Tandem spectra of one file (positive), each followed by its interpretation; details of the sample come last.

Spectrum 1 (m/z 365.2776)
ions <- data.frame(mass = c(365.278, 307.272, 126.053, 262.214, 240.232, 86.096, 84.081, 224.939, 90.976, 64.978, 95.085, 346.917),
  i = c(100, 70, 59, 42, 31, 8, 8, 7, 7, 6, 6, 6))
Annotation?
[M+Na]+ of C19H38N2O3: Lauramidopropyl betaine, CCCCCCCCCCCC(=O)NCCC[N+](C)(C)CC(=O)[O-], or an isomer much like it. Class: Carboxylic acids and derivatives. tR 4.9 min.
Chance of each structure for C19H38N2O3 [M+Na]+: Lauramidopropyl betaine, CCCCCCCCCCCC(=O)NCCC[N+](C)(C)CC(=O)[O-], p=0.92; not listed, p=0.08

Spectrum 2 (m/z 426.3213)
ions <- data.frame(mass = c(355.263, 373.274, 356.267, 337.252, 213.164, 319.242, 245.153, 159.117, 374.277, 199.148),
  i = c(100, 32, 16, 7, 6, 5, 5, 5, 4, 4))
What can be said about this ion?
Level 2: cholic acid | C24H40O5 | [M+NH4]+ | CC(CCC(=O)O)C1CCC2C3C(O)CC4CC(O)CCC4(C)C3CC(O)C12C. Class: Steroids and steroid derivatives. tR 4.9 min.

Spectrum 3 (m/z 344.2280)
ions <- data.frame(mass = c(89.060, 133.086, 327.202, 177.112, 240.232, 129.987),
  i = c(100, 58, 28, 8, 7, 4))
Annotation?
Main product ions: 327.202 C14H31O8+, 177.112 C8H17O4+, 133.086 C6H13O3+, 89.060 C4H9O2+. [M+NH4]+ of C14H30O8: heptaethylene glycol, OCCOCCOCCOCCOCCOCCOCCO, or an isomer much like it. Class: Organooxygen compounds. tR 5.0 min.
Chance of each structure for C14H30O8 [M+NH4]+: heptaethylene glycol, OCCOCCOCCOCCOCCOCCOCCO, p=0.47; not listed, p=0.53

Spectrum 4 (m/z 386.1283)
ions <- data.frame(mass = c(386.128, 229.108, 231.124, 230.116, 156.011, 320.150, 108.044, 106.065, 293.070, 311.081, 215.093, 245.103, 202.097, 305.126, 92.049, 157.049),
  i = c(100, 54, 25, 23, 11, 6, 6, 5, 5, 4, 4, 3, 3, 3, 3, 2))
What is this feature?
Level 3: related to the [M+H]+ ion of Sulfapyrazole, Cc1cc(NS(=O)(=O)c2ccc(N)cc2)n(-c2ccccc2)n1, with +C2H3NO (+57.0215 Da). Formula C18H19N5O3S, [M+H]+. The link is tentative. tR 5.1 min.

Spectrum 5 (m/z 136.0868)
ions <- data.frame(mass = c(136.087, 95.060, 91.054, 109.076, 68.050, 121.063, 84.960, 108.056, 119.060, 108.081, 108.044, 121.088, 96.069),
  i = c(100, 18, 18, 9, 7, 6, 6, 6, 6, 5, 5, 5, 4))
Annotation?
Main product ions: 109.076 C6H9N2+, 108.056 C5H6N3+, 95.060 C5H7N2+, 68.050 C4H6N+. Composition C7H10N3+; not identified further. tR 5.2 min.

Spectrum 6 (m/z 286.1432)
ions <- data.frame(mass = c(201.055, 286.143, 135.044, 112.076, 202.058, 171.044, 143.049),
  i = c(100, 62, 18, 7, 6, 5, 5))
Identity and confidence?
Peaks explained: 201.055 C12H9O3+, 171.044 C11H7O2+, 135.044 C8H7O2+, 112.076 C6H10NO+. Neutral formula C17H19NO3 ([M+H]+); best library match Piperine, SMILES O=C(C=CC=Cc1ccc2c(c1)OCO2)N1CCCCC1. Class: Alkaloids and derivatives. tR 5.3 min.

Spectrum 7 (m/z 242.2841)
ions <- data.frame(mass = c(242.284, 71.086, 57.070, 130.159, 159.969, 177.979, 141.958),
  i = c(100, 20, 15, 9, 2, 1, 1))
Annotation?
Composition C16H36N+; not identified further. Class: Organonitrogen compounds. tR 5.3 min.

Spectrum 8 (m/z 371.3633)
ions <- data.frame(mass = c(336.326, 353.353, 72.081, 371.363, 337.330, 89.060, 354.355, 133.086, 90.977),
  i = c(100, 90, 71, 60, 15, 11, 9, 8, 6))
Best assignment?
Likely formula C22H46N2O2 ([M+H]+, ion C22H47N2O2+). Class: Fatty Acyls. tR 5.3 min.
Chance of each structure for C22H46N2O2 [M+H]+: CCCCCCC(O)CCCCCCCCCCC(=O)NCCCCN (in silico), p=0.12; CCCCCCCCC(O)CCCCCCCCC(=O)NCCCCN (in silico), p=0.04; CCCCCCCCCC(O)CCCCCCCC(=O)NCCCCN (in silico), p=0.03; not listed, p=0.81

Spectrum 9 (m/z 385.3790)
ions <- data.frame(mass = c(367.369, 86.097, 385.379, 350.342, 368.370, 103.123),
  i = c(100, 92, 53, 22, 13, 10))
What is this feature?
Likely formula C23H48N2O2 ([M+H]+, ion C23H49N2O2+). Class: Fatty Acyls. tR 5.4 min.
Chance of each structure for C23H48N2O2 [M+H]+: CCCCCCC(O)CCCCCCCCCCC(=O)NCCCCCN (in silico), p=0.06; CCCCCCCCC(O)CCCCCCCCC(=O)NCCCCCN (in silico), p=0.03; CCCCCCCCCCCC(O)CCCCCC(=O)NCCCCCN (in silico), p=0.03; CCCCCCCCCC(O)CCCCCCCC(=O)NCCCCCN (in silico), p=0.03; not listed, p=0.85

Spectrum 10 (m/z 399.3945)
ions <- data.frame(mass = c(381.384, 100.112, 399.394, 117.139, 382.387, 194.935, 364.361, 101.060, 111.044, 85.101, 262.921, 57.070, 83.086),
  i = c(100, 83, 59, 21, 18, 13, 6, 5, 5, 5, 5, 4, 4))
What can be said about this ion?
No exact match. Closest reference: 3-hydroxyoctadecanoyl amylamine, CCCCCCCCCCCCCCCC(O)CC(=O)NCCCCC ([M+H]+ 370.3680), shifted by +29.0265 (+CH3N). Likely C24H50N2O2, observed as [M+H]+. The scaffold is a hypothesis. tR 5.4 min.

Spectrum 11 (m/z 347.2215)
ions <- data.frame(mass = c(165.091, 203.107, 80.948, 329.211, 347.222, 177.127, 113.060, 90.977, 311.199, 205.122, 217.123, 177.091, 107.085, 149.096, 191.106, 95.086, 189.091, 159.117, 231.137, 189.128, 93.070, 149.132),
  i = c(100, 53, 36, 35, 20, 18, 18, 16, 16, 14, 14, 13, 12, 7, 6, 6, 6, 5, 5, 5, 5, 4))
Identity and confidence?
Likely formula C21H30O4 ([M+H]+, ion C21H31O4+). tR 5.5 min.
Chance of each structure for C21H30O4 [M+H]+: Cc1c(C)c2c(c(C)c1O)C=CC(C)(CCCC(C)CCC(=O)O)O2 (in silico), p=0.13; not listed, p=0.87

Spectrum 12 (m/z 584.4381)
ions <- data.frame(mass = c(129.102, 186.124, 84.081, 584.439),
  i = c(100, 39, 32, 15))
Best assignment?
Composition C30H58N5O6+; not identified further. tR 5.6 min.

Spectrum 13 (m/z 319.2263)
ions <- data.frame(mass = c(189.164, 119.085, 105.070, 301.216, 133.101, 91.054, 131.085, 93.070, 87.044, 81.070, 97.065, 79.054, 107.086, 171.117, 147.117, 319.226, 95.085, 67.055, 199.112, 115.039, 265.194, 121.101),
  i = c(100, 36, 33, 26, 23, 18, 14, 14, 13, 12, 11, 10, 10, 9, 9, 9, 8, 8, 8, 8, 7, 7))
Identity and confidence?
Composition C20H31O3+; not identified further. tR 5.6 min.

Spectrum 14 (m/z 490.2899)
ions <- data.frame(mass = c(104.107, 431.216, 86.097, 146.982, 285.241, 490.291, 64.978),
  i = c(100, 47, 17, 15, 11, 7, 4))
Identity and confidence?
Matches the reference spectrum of LPC 14:0: C22H46NO7P, ion [M+Na]+. Belongs to lysophosphatidylcholine. tR 5.7 min.

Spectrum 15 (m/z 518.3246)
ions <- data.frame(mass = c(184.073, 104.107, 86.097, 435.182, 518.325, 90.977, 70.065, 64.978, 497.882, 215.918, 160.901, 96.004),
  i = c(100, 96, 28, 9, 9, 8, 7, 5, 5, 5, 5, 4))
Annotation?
Lipid: LPC 18:3 (C26H48NO7P, [M+H]+). tR 5.8 min.

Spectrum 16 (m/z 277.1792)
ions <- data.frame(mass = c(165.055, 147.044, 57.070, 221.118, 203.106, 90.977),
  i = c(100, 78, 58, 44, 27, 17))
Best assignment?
Main product ions: 221.118 C13H17O3+, 165.055 C9H9O3+, 147.044 C9H7O2+, 57.070 C4H9+. Composition C17H25O3+; not identified further. Class: Cinnamic acids and derivatives. tR 5.9 min.

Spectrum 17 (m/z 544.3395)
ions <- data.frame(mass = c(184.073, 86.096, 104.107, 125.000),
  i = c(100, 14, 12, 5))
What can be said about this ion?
Lipid: LPC 20:4 (C28H50NO7P, [M+H]+). tR 6.0 min.

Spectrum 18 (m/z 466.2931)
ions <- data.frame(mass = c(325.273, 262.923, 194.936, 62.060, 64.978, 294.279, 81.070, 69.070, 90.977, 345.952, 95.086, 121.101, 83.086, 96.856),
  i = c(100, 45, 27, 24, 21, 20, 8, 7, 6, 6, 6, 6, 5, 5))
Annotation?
LPE 17:1, C22H44NO7P, [M+H]+; lysophosphatidylethanolamine by its class-specific fragments. The chain is known only by its carbons and double bonds. tR 6.0 min.

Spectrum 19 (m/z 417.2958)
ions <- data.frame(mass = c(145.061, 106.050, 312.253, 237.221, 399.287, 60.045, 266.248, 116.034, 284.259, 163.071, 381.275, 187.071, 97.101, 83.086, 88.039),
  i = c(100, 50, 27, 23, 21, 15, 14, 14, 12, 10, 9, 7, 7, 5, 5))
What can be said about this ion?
Likely formula C21H40N2O6 ([M+H]+, ion C21H41N2O6+). Class: Carboxylic acids and derivatives. tR 6.0 min.
Chance of each structure for C21H40N2O6 [M+H]+: CCCCCCCCCCCCCC(O)CC(=O)NCC(=O)NC(CO)C(=O)O (in silico), p=0.15; CC(C)CCCCCCCCCCC(O)CC(=O)NCC(=O)NC(CO)C(=O)O (in silico), p=0.06; not listed, p=0.79

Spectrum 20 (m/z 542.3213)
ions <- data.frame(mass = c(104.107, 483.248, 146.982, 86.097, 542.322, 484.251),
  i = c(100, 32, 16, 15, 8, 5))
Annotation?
Composition C26H50NNaO7P+; not identified further. Class: Glycerophospholipids. tR 6.0 min.

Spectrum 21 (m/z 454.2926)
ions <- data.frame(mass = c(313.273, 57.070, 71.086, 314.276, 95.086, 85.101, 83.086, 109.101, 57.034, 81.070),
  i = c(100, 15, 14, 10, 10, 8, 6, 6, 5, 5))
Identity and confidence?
lysophosphatidylethanolamine; LPE 16:0; C21H44NO7P; [M+H]+. tR 6.1 min.

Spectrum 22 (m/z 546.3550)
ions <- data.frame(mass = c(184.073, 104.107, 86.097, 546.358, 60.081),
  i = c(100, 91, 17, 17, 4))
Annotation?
[M+H]+ of LPC 20:3, C28H52NO7P (rule-based lipid annotation). tR 6.1 min.

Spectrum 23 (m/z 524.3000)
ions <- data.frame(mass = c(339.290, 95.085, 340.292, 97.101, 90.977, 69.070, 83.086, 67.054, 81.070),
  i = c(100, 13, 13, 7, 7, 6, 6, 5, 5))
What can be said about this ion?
Composition C24H47NO9P+; not identified further. Class: Glycerophospholipids. tR 6.1 min.

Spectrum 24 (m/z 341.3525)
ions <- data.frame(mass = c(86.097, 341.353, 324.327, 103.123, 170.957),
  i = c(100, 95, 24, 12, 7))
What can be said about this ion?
Likely formula C21H44N2O ([M+H]+, ion C21H45N2O+). Class: Fatty Acyls. tR 6.2 min.
Chance of each structure for C21H44N2O [M+H]+: N-(5-aminopentyl)hexadecanamide, CCCCCCCCCCCCCCCC(=O)NCCCCCN (in silico), p=0.11; not listed, p=0.89

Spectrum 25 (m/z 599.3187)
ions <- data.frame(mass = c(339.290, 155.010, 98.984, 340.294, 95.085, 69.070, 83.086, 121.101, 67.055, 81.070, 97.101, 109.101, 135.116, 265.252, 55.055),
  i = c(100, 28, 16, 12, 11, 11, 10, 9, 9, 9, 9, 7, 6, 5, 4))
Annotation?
[M+H]+ of LPI 18:1, C27H51O12P. tR 6.2 min.

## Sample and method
Source: Homo sapiens
MS platform: Q Exactive
Preparation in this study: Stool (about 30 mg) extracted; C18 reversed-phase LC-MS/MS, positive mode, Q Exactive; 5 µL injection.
Sample metadata: clinical group: inflammatory bowel disease; method: C18 reversed-phase, positive mode, Q Exactive; material: feces
Project: SEED - Hyperbaric
